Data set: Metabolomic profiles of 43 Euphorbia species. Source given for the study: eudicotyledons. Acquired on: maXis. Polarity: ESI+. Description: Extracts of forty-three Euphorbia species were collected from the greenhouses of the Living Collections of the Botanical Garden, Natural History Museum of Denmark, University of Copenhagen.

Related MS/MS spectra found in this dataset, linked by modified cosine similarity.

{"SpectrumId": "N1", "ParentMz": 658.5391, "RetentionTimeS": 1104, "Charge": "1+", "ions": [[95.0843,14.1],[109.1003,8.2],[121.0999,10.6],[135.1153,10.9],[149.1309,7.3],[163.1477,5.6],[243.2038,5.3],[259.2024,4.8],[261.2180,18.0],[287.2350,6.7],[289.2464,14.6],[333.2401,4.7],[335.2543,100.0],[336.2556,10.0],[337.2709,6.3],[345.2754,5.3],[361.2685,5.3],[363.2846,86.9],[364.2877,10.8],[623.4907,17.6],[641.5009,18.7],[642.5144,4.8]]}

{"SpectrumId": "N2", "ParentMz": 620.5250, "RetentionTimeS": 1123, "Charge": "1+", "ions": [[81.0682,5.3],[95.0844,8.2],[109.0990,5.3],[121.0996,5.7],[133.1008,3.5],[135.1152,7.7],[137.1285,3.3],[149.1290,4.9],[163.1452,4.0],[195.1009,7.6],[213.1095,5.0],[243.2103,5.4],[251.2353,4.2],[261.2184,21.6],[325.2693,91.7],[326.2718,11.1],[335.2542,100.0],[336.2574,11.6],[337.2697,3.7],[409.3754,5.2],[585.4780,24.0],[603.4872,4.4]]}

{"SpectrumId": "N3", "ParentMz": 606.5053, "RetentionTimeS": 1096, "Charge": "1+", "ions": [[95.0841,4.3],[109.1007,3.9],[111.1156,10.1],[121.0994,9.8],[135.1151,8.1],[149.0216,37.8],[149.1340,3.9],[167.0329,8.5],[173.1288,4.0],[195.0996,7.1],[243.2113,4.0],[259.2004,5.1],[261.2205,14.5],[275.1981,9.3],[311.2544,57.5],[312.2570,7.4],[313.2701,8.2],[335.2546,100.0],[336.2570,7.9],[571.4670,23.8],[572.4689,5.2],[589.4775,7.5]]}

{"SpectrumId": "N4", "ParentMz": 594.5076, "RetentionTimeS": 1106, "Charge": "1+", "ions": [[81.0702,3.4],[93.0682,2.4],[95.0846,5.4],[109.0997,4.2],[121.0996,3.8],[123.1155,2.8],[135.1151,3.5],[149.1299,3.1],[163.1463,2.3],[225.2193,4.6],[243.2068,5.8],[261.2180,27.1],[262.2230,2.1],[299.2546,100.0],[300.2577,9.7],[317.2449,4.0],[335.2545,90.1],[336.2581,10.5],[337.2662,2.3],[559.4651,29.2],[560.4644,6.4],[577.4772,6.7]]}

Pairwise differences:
N2 - N4: 26.0175 (+C2H2)
N1 - N4: 64.0315 (+C5H4)
N3 - N4: 11.9977 (+C)

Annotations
N4: diacylglycerol; DG 15:0_18:3; C36H64O5; [M+NH4]+.
N2: Ion C38H70NO5+, likely [M+NH4]+ of C38H66O5; structure open. Class: Glycerolipids.
N1: Ion C41H72NO5+, likely [M+NH4]+ of C41H68O5; structure open.
N3: DG 16:1_18:3, C37H64O5, [M+NH4]+; diacylglycerol by its class-specific fragments.
